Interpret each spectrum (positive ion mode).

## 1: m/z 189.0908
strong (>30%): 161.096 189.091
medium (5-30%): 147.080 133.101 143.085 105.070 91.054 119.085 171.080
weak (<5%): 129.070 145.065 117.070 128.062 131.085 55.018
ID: Ion formula C12H13O2+; adduct and structure open. Retention time: 4.0 min.
Peak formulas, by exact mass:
  m/z 91.054 C7H7+ loss of C5H6O2
  m/z 105.070 C8H9+ loss of C4H4O2
  m/z 119.085 C9H11+ loss of C3H2O2
  m/z 129.070 C10H9+ loss of C2H4O2
  m/z 133.101 C10H13+ loss of C2O2
  m/z 143.085 C11H11+ loss of CH2O2
  m/z 145.065 C10H9O+ loss of C2H4O
  m/z 147.080 C10H11O+ loss of C2H2O
  m/z 161.096 C11H13O+ loss of CO
  m/z 171.080 C12H11O+ loss of H2O
  m/z 189.091 C12H13O2+ (precursor)

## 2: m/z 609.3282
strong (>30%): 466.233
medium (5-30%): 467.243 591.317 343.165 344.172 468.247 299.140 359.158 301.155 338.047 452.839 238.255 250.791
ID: C33H45N4O7+; most likely C33H44N4O7 as [M+H]+. No structure assigned. Retention time: 3.6 min.
Peak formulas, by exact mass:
  m/z 299.140 C17H19N2O3+
  m/z 301.155 C17H21N2O3+
  m/z 343.165 C19H23N2O4+
  m/z 344.172 C19H24N2O4+•
  m/z 466.233 C26H32N3O5+
  m/z 467.243 C28H35O6+
  m/z 591.317 C33H43N4O6+ loss of H2O

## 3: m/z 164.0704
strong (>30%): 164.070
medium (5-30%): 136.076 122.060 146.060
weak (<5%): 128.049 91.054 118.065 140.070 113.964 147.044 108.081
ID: Ion formula C9H10NO2+; adduct and structure open. Retention time: 3.7 min.
Peak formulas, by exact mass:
  m/z 122.060 C7H8NO+ loss of C2H2O
  m/z 128.049 C9H6N+ loss of 2 H2O
  m/z 136.076 C8H10NO+ loss of CO
  m/z 146.060 C9H8NO+ loss of H2O
  m/z 164.070 C9H10NO2+ (precursor)

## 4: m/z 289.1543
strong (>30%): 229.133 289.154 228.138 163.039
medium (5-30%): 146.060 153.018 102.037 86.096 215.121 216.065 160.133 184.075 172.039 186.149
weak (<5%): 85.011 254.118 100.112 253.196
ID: C16H21N2O3+; most likely C16H20N2O3 as [M+H]+. No structure assigned. Retention time: 3.8 min.
Peak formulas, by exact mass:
  m/z 86.096 C5H12N+
  m/z 100.112 C6H14N+
  m/z 146.060 C9H8NO+
  m/z 163.039 C9H7O3+
  m/z 172.039 C10H6NO2+
  m/z 184.075 C12H10NO+
  m/z 216.065 C12H10NO3+ loss of C4H11N
  m/z 228.138 C15H18NO+ loss of CH3NO2
  m/z 229.133 C14H17N2O+ loss of C2H4O2
  m/z 254.118 C16H16NO2+ loss of H2O + NH3
  m/z 289.154 C16H21N2O3+ (precursor)

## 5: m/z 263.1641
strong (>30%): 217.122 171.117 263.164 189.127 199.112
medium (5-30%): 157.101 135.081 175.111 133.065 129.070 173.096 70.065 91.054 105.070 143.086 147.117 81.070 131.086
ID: Ion formula C16H23O3+; adduct and structure open. Retention time: 4.0 min.
Peak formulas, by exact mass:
  m/z 81.070 C6H9+
  m/z 91.054 C7H7+
  m/z 105.070 C8H9+
  m/z 129.070 C10H9+
  m/z 131.086 C10H11+
  m/z 133.065 C9H9O+
  m/z 135.081 C9H11O+
  m/z 143.086 C11H11+
  m/z 147.117 C11H15+
  m/z 157.101 C12H13+
  m/z 171.117 C13H15+ loss of C3H8O3
  m/z 173.096 C12H13O+ loss of C4H10O2
  m/z 175.111 C12H15O+ loss of C4H8O2
  m/z 189.127 C13H17O+ loss of C3H6O2
  m/z 199.112 C14H15O+ loss of C2H8O2
  m/z 217.122 C14H17O2+ loss of C2H6O
  m/z 263.164 C16H23O3+ (precursor)

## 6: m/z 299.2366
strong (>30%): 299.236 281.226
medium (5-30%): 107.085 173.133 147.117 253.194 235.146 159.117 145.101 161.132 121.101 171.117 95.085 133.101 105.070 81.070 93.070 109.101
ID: Ion formula C21H31O+; adduct and structure open. Retention time: 3.9 min.
Peak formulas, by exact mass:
  m/z 81.070 C6H9+
  m/z 93.070 C7H9+
  m/z 95.085 C7H11+
  m/z 105.070 C8H9+
  m/z 107.085 C8H11+
  m/z 109.101 C8H13+
  m/z 133.101 C10H13+
  m/z 145.101 C11H13+
  m/z 147.117 C11H15+
  m/z 159.117 C12H15+
  m/z 161.132 C12H17+
  m/z 171.117 C13H15+
  m/z 173.133 C13H17+
  m/z 253.194 C19H25+ loss of C2H6O
  m/z 281.226 C21H29+ loss of H2O
  m/z 299.236 C21H31O+ (precursor)

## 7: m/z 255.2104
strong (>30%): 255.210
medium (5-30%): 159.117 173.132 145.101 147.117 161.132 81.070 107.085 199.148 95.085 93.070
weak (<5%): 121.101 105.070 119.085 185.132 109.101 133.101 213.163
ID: Ion formula C19H27+; adduct and structure open. Likely class: Steroids and steroid derivatives. Retention time: 3.9 min.
Peak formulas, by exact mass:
  m/z 81.070 C6H9+
  m/z 93.070 C7H9+
  m/z 95.085 C7H11+
  m/z 105.070 C8H9+
  m/z 107.085 C8H11+
  m/z 109.101 C8H13+
  m/z 119.085 C9H11+
  m/z 133.101 C10H13+
  m/z 145.101 C11H13+
  m/z 147.117 C11H15+
  m/z 159.117 C12H15+ loss of C7H12
  m/z 161.132 C12H17+ loss of C7H10
  m/z 173.132 C13H17+ loss of C6H10
  m/z 185.132 C14H17+ loss of C5H10
  m/z 199.148 C15H19+ loss of C4H8
  m/z 213.163 C16H21+ loss of C3H6
  m/z 255.210 C19H27+ (precursor)

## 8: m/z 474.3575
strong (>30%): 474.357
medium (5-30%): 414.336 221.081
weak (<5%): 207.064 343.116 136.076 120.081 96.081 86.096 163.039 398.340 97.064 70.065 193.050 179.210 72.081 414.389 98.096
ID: Best ion formula, uncertain: C29H48NO4+. Retention time: 4.1 min.
Peak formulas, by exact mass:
  m/z 86.096 C5H12N+
  m/z 96.081 C6H10N+
  m/z 120.081 C8H10N+
  m/z 136.076 C8H10NO+
  m/z 163.039 C9H7O3+
  m/z 207.064 C11H11O4+
  m/z 221.081 C12H13O4+
  m/z 414.336 C27H44NO2+ loss of C2H4O2
  m/z 474.357 C29H48NO4+ (precursor)

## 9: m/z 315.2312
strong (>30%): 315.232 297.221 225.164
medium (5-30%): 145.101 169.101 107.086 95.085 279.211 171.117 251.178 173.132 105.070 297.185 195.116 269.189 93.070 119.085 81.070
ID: Ion formula C21H31O2+; adduct and structure open. Retention time: 3.9 min.
Peak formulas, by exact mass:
  m/z 81.070 C6H9+
  m/z 93.070 C7H9+
  m/z 95.085 C7H11+
  m/z 105.070 C8H9+
  m/z 107.086 C8H11+
  m/z 119.085 C9H11+
  m/z 145.101 C11H13+
  m/z 169.101 C13H13+
  m/z 171.117 C13H15+
  m/z 173.132 C13H17+
  m/z 225.164 C17H21+ loss of C4H10O2
  m/z 251.178 C19H23+ loss of C2H8O2
  m/z 269.189 C19H25O+ loss of C2H6O
  m/z 279.211 C21H27+ loss of 2 H2O
  m/z 297.221 C21H29O+ loss of H2O
  m/z 315.232 C21H31O2+ (precursor)

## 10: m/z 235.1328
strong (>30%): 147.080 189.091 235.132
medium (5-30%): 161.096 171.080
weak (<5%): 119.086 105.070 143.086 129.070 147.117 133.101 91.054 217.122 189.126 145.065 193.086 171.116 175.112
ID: Ion formula C14H19O3+; adduct and structure open. Retention time: 4.0 min.
Peak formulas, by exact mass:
  m/z 105.070 C8H9+
  m/z 119.086 C9H11+
  m/z 143.086 C11H11+ loss of C3H8O3
  m/z 147.080 C10H11O+ loss of C4H8O2
  m/z 161.096 C11H13O+ loss of C3H6O2
  m/z 171.080 C12H11O+ loss of C2H8O2
  m/z 189.091 C12H13O2+ loss of C2H6O
  m/z 235.132 C14H19O3+ (precursor)

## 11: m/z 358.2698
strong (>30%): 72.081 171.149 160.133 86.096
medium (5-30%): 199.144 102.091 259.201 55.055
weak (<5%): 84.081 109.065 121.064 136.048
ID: C18H36N3O4+; most likely C18H35N3O4 as [M+H]+. No structure assigned. Retention time: 3.6 min.
Peak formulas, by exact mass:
  m/z 55.055 C4H7+
  m/z 72.081 C4H10N+
  m/z 84.081 C5H10N+
  m/z 86.096 C5H12N+
  m/z 102.091 C5H12NO+
  m/z 160.133 C8H18NO2+
  m/z 171.149 C9H19N2O+
  m/z 199.144 C10H19N2O2+
  m/z 259.201 C13H27N2O3+ loss of C5H9NO
Ranked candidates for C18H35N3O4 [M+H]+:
  0.18 CCOC(=O)C(CC(C)C)NC(=O)C(NC(=O)C(N)C(C)C)C(C)C (in silico)
  0.04 CCOC(=O)C(NC(=O)C(NC(=O)C(N)C(C)C)C(C)C)C(C)CC (in silico)
  0.78 not listed

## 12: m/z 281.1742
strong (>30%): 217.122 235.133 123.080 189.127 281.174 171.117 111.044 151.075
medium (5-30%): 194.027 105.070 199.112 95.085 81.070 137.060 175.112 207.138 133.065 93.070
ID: Ion formula C16H25O4+; adduct and structure open. Retention time: 4.0 min.
Peak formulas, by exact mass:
  m/z 81.070 C6H9+
  m/z 93.070 C7H9+
  m/z 95.085 C7H11+
  m/z 105.070 C8H9+
  m/z 111.044 C6H7O2+
  m/z 123.080 C8H11O+
  m/z 133.065 C9H9O+
  m/z 137.060 C8H9O2+
  m/z 151.075 C9H11O2+
  m/z 171.117 C13H15+
  m/z 175.112 C12H15O+
  m/z 189.127 C13H17O+ loss of C3H8O3
  m/z 199.112 C14H15O+ loss of C2H10O3
  m/z 207.138 C13H19O2+ loss of C3H6O2
  m/z 217.122 C14H17O2+ loss of C2H8O2
  m/z 235.133 C14H19O3+ loss of C2H6O
  m/z 281.174 C16H25O4+ (precursor)

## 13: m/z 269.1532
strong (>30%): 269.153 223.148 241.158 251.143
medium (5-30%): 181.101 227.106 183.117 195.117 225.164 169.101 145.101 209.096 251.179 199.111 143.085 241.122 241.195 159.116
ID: Ion formula C18H21O2+; adduct and structure open. Retention time: 3.8 min.
Peak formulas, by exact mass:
  m/z 143.085 C11H11+
  m/z 145.101 C11H13+
  m/z 159.116 C12H15+
  m/z 169.101 C13H13+
  m/z 181.101 C14H13+ loss of C4H8O2
  m/z 183.117 C14H15+ loss of C4H6O2
  m/z 195.117 C15H15+ loss of C3H6O2
  m/z 199.111 C14H15O+ loss of C4H6O
  m/z 209.096 C15H13O+ loss of C3H8O
  m/z 223.148 C17H19+ loss of CH2O2
  m/z 225.164 C17H21+ loss of CO2
  m/z 227.106 C15H15O2+ loss of C3H6
  m/z 241.122 C16H17O2+ loss of C2H4
  m/z 241.158 C17H21O+ loss of CO
  m/z 251.143 C18H19O+ loss of H2O
  m/z 269.153 C18H21O2+ (precursor)

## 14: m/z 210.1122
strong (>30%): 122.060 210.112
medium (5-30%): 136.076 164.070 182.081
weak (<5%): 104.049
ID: Ion formula C11H16NO3+; adduct and structure open. Retention time: 3.7 min.
Peak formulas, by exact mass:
  m/z 122.060 C7H8NO+ loss of C4H8O2
  m/z 136.076 C8H10NO+ loss of C3H6O2
  m/z 164.070 C9H10NO2+ loss of C2H6O
  m/z 182.081 C9H12NO3+ loss of C2H4
  m/z 210.112 C11H16NO3+ (precursor)

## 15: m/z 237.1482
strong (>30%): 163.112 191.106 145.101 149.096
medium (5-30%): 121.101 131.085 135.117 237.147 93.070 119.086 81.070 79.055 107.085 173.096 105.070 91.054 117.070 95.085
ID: Ion formula C14H21O3+; adduct and structure open. Retention time: 3.7 min.
Peak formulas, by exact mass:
  m/z 79.055 C6H7+
  m/z 81.070 C6H9+
  m/z 91.054 C7H7+
  m/z 93.070 C7H9+
  m/z 95.085 C7H11+
  m/z 105.070 C8H9+
  m/z 107.085 C8H11+
  m/z 117.070 C9H9+
  m/z 119.086 C9H11+
  m/z 131.085 C10H11+
  m/z 135.117 C10H15+
  m/z 145.101 C11H13+ loss of C3H8O3
  m/z 149.096 C10H13O+ loss of C4H8O2
  m/z 163.112 C11H15O+ loss of C3H6O2
  m/z 173.096 C12H13O+ loss of C2H8O2
  m/z 191.106 C12H15O2+ loss of C2H6O
  m/z 237.147 C14H21O3+ (precursor)
Ranked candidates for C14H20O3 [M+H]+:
  0.15 ethyl (Z)-7-(5-oxocyclopenten-1-yl)hept-5-enoate, CCOC(=O)CCCC=CCC1=CCCC1=O
  0.85 not listed

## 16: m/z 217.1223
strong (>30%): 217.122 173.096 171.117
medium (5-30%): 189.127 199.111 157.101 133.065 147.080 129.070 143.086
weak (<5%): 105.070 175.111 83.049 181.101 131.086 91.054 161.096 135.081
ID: Ion formula C14H17O2+; adduct and structure open. Co-elutes with scan 12, which gives this ion as a fragment: possibly formed in the source. Retention time: 4.1 min.
Peak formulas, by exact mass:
  m/z 83.049 C5H7O+
  m/z 91.054 C7H7+
  m/z 105.070 C8H9+
  m/z 129.070 C10H9+ loss of C4H8O2
  m/z 131.086 C10H11+ loss of C4H6O2
  m/z 133.065 C9H9O+ loss of C5H8O
  m/z 135.081 C9H11O+ loss of C5H6O
  m/z 143.086 C11H11+ loss of C3H6O2
  m/z 147.080 C10H11O+ loss of C4H6O
  m/z 157.101 C12H13+ loss of C2H4O2
  m/z 161.096 C11H13O+ loss of C3H4O
  m/z 171.117 C13H15+ loss of CH2O2
  m/z 173.096 C12H13O+ loss of C2H4O
  m/z 175.111 C12H15O+ loss of C2H2O
  m/z 181.101 C14H13+ loss of 2 H2O
  m/z 189.127 C13H17O+ loss of CO
  m/z 199.111 C14H15O+ loss of H2O
  m/z 217.122 C14H17O2+ (precursor)

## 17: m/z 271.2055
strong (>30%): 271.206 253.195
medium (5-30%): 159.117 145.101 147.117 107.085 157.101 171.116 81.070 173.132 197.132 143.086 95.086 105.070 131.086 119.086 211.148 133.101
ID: Ion formula C19H27O+; adduct and structure open. Retention time: 4.1 min.
Peak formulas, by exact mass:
  m/z 81.070 C6H9+
  m/z 95.086 C7H11+
  m/z 105.070 C8H9+
  m/z 107.085 C8H11+
  m/z 119.086 C9H11+
  m/z 131.086 C10H11+
  m/z 133.101 C10H13+
  m/z 143.086 C11H11+
  m/z 145.101 C11H13+
  m/z 147.117 C11H15+
  m/z 157.101 C12H13+
  m/z 159.117 C12H15+
  m/z 171.116 C13H15+
  m/z 173.132 C13H17+ loss of C6H10O
  m/z 197.132 C15H17+ loss of C4H10O
  m/z 211.148 C16H19+ loss of C3H8O
  m/z 253.195 C19H25+ loss of H2O
  m/z 271.206 C19H27O+ (precursor)

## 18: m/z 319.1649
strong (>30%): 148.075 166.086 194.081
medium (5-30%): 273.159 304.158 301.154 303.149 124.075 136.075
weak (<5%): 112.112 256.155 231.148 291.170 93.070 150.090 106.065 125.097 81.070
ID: C17H23N2O4+; most likely C17H22N2O4 as [M+H]+. No structure assigned. Retention time: 3.7 min.
Peak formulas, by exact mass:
  m/z 112.112 C7H14N+
  m/z 124.075 C7H10NO+
  m/z 136.075 C8H10NO+
  m/z 148.075 C9H10NO+
  m/z 166.086 C9H12NO2+
  m/z 194.081 C10H12NO3+
  m/z 273.159 C16H21N2O2+ loss of CH2O2
  m/z 291.170 C16H23N2O3+ loss of CO
  m/z 301.154 C17H21N2O3+ loss of H2O

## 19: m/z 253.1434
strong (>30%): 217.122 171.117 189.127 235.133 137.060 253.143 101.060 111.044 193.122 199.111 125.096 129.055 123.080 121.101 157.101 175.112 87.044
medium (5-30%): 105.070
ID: Ion formula C14H21O4+; adduct and structure open. Retention time: 4.0 min.
Peak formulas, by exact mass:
  m/z 87.044 C4H7O2+
  m/z 101.060 C5H9O2+
  m/z 105.070 C8H9+
  m/z 111.044 C6H7O2+
  m/z 123.080 C8H11O+
  m/z 125.096 C8H13O+
  m/z 129.055 C6H9O3+
  m/z 137.060 C8H9O2+
  m/z 157.101 C12H13+ loss of C2H8O4
  m/z 171.117 C13H15+ loss of CH6O4
  m/z 175.112 C12H15O+ loss of C2H6O3
  m/z 189.127 C13H17O+ loss of CH2O2 + H2O
  m/z 193.122 C12H17O2+ loss of C2H4O2
  m/z 199.111 C14H15O+ loss of 3 H2O
  m/z 217.122 C14H17O2+ loss of 2 H2O
  m/z 235.133 C14H19O3+ loss of H2O
  m/z 253.143 C14H21O4+ (precursor)

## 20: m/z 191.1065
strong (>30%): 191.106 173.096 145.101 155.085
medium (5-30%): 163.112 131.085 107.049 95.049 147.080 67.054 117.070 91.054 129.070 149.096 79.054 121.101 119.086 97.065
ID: Ion formula C12H15O2+; adduct and structure open. Retention time: 4.1 min.
Peak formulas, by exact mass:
  m/z 67.054 C5H7+
  m/z 79.054 C6H7+
  m/z 91.054 C7H7+
  m/z 95.049 C6H7O+ loss of C6H8O
  m/z 97.065 C6H9O+ loss of C6H6O
  m/z 107.049 C7H7O+ loss of C5H8O
  m/z 117.070 C9H9+ loss of C3H6O2
  m/z 119.086 C9H11+ loss of C3H4O2
  m/z 129.070 C10H9+ loss of C2H6O2
  m/z 131.085 C10H11+ loss of C2H4O2
  m/z 145.101 C11H13+ loss of CH2O2
  m/z 147.080 C10H11O+ loss of C2H4O
  m/z 149.096 C10H13O+ loss of C2H2O
  m/z 155.085 C12H11+ loss of 2 H2O
  m/z 163.112 C11H15O+ loss of CO
  m/z 173.096 C12H13O+ loss of H2O
  m/z 191.106 C12H15O2+ (precursor)

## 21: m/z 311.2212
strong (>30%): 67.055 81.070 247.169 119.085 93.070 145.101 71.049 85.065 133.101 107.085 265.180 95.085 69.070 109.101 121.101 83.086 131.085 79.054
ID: Ion formula C18H31O4+; adduct and structure open. Retention time: 3.7 min.
Peak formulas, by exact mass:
  m/z 67.055 C5H7+
  m/z 69.070 C5H9+
  m/z 71.049 C4H7O+
  m/z 79.054 C6H7+
  m/z 81.070 C6H9+
  m/z 83.086 C6H11+
  m/z 85.065 C5H9O+
  m/z 93.070 C7H9+
  m/z 95.085 C7H11+
  m/z 107.085 C8H11+
  m/z 109.101 C8H13+
  m/z 119.085 C9H11+
  m/z 131.085 C10H11+
  m/z 133.101 C10H13+
  m/z 145.101 C11H13+
  m/z 247.169 C16H23O2+ loss of C2H8O2
  m/z 265.180 C16H25O3+ loss of C2H6O
Ranked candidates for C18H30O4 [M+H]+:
  0.10 Sterebin A, CC(=O)C=CC1C(C)(O)C(O)C(O)C2C(C)(C)CCCC21C
  0.90 not listed

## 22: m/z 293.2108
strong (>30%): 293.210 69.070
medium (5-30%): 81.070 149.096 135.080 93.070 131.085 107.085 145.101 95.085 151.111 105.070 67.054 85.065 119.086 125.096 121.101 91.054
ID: Ion formula C18H29O3+; adduct and structure open. Retention time: 3.7 min.
Peak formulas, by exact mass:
  m/z 67.054 C5H7+
  m/z 69.070 C5H9+
  m/z 81.070 C6H9+
  m/z 85.065 C5H9O+
  m/z 91.054 C7H7+
  m/z 93.070 C7H9+
  m/z 95.085 C7H11+
  m/z 105.070 C8H9+
  m/z 107.085 C8H11+
  m/z 119.086 C9H11+
  m/z 125.096 C8H13O+
  m/z 131.085 C10H11+
  m/z 135.080 C9H11O+
  m/z 145.101 C11H13+
  m/z 149.096 C10H13O+
  m/z 151.111 C10H15O+
  m/z 293.210 C18H29O3+ (precursor)

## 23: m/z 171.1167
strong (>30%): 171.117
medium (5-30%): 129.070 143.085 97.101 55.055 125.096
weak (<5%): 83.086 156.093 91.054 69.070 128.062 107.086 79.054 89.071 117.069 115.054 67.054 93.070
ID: Ion formula C13H15+; adduct and structure open. Retention time: 4.0 min.
Peak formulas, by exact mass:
  m/z 55.055 C4H7+
  m/z 67.054 C5H7+
  m/z 69.070 C5H9+
  m/z 79.054 C6H7+ loss of C7H8
  m/z 83.086 C6H11+ loss of C7H4
  m/z 91.054 C7H7+ loss of C6H8
  m/z 93.070 C7H9+ loss of C6H6
  m/z 107.086 C8H11+ loss of C5H4
  m/z 115.054 C9H7+ loss of C4H8
  m/z 117.069 C9H9+ loss of C4H6
  m/z 128.062 C10H8+•
  m/z 129.070 C10H9+ loss of C3H6
  m/z 143.085 C11H11+ loss of C2H4
  m/z 156.093 C12H12+•
  m/z 171.117 C13H15+ (precursor)

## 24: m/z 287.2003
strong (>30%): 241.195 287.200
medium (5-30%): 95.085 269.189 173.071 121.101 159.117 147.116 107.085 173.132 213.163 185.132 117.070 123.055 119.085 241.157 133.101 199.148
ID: Ion formula C19H27O2+; adduct and structure open. Retention time: 3.7 min.
Peak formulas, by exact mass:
  m/z 95.085 C7H11+
  m/z 107.085 C8H11+
  m/z 117.070 C9H9+
  m/z 119.085 C9H11+
  m/z 133.101 C10H13+
  m/z 147.116 C11H15+
  m/z 159.117 C12H15+
  m/z 173.132 C13H17+
  m/z 185.132 C14H17+
  m/z 199.148 C15H19+ loss of C4H8O2
  m/z 213.163 C16H21+ loss of C3H6O2
  m/z 241.195 C18H25+ loss of CH2O2
  m/z 269.189 C19H25O+ loss of H2O
  m/z 287.200 C19H27O2+ (precursor)

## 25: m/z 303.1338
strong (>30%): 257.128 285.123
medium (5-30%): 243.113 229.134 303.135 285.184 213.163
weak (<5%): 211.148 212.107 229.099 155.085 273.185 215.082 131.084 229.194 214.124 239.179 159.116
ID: C16H19N2O4+; most likely C16H18N2O4 as [M+H]+. No structure assigned. Retention time: 3.6 min.
Peak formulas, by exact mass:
  m/z 155.085 C12H11+
  m/z 212.107 C14H14NO+ loss of C2H5NO3
  m/z 215.082 C12H11N2O2+ loss of C4H8O2
  m/z 229.134 C14H17N2O+ loss of C2H2O3
  m/z 243.113 C14H15N2O2+ loss of C2H4O2
  m/z 257.128 C15H17N2O2+ loss of CH2O2
  m/z 285.123 C16H17N2O3+ loss of H2O
  m/z 303.135 C16H19N2O4+ (precursor)

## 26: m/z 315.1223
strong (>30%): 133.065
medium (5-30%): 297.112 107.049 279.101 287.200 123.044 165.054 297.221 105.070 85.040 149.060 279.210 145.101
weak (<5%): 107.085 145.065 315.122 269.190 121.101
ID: Ion formula C18H19O5+; adduct and structure open. Retention time: 3.6 min.
Peak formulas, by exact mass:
  m/z 105.070 C8H9+
  m/z 107.049 C7H7O+
  m/z 107.085 C8H11+
  m/z 123.044 C7H7O2+
  m/z 133.065 C9H9O+
  m/z 145.065 C10H9O+
  m/z 145.101 C11H13+
  m/z 149.060 C9H9O2+
  m/z 165.054 C9H9O3+
  m/z 279.101 C18H15O3+ loss of 2 H2O
  m/z 297.112 C18H17O4+ loss of H2O
  m/z 315.122 C18H19O5+ (precursor)
Ranked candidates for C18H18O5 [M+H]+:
  0.30 5-Hydroxyenterolactone, O=C1OCC(Cc2cccc(O)c2)C1Cc1cc(O)cc(O)c1
  0.08 6-Hydroxyenterolactone, O=C1OCC(Cc2cccc(O)c2)C1Cc1cc(O)ccc1O
  0.06 4-Hydroxyenterolactone, O=C1OCC(Cc2cccc(O)c2)C1Cc1ccc(O)c(O)c1
  0.05 2-Hydroxyenterolactone, O=C1OCC(Cc2cccc(O)c2)C1Cc1cccc(O)c1O
  0.05 4'-Hydroxyenterolactone, O=C1OCC(Cc2ccc(O)c(O)c2)C1Cc1cccc(O)c1
  0.46 not listed

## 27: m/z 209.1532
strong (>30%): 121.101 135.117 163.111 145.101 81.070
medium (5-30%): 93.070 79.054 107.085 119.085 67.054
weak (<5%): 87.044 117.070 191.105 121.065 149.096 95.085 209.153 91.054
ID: Ion formula C13H21O2+; adduct and structure open. Retention time: 3.7 min.
Peak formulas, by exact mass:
  m/z 67.054 C5H7+
  m/z 79.054 C6H7+
  m/z 81.070 C6H9+
  m/z 87.044 C4H7O2+
  m/z 93.070 C7H9+
  m/z 107.085 C8H11+
  m/z 119.085 C9H11+ loss of C4H10O2
  m/z 135.117 C10H15+ loss of C3H6O2
  m/z 145.101 C11H13+ loss of C2H8O2
  m/z 163.111 C11H15O+ loss of C2H6O
  m/z 209.153 C13H21O2+ (precursor)

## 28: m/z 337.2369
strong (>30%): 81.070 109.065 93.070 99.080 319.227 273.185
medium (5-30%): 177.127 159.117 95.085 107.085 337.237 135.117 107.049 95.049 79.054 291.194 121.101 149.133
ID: Ion formula C20H33O4+; adduct and structure open. Retention time: 3.9 min.
Peak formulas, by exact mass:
  m/z 79.054 C6H7+
  m/z 81.070 C6H9+
  m/z 93.070 C7H9+
  m/z 95.049 C6H7O+
  m/z 95.085 C7H11+
  m/z 99.080 C6H11O+
  m/z 107.049 C7H7O+
  m/z 107.085 C8H11+
  m/z 109.065 C7H9O+
  m/z 135.117 C10H15+
  m/z 149.133 C11H17+
  m/z 159.117 C12H15+
  m/z 177.127 C12H17O+
  m/z 273.185 C18H25O2+ loss of C2H8O2
  m/z 319.227 C20H31O3+ loss of H2O
  m/z 337.237 C20H33O4+ (precursor)

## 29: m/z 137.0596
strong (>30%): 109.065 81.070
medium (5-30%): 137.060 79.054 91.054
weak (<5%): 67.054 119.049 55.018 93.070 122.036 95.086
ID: Ion formula C8H9O2+; adduct and structure open. Retention time: 3.9 min.
Peak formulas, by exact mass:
  m/z 67.054 C5H7+ loss of C3H2O2
  m/z 79.054 C6H7+ loss of C2H2O2
  m/z 81.070 C6H9+ loss of C2O2
  m/z 91.054 C7H7+ loss of CH2O2
  m/z 109.065 C7H9O+ loss of CO
  m/z 137.060 C8H9O2+ (precursor)

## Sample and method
Source given for the study: environmental samples
MS platform: Q Exactive
Method: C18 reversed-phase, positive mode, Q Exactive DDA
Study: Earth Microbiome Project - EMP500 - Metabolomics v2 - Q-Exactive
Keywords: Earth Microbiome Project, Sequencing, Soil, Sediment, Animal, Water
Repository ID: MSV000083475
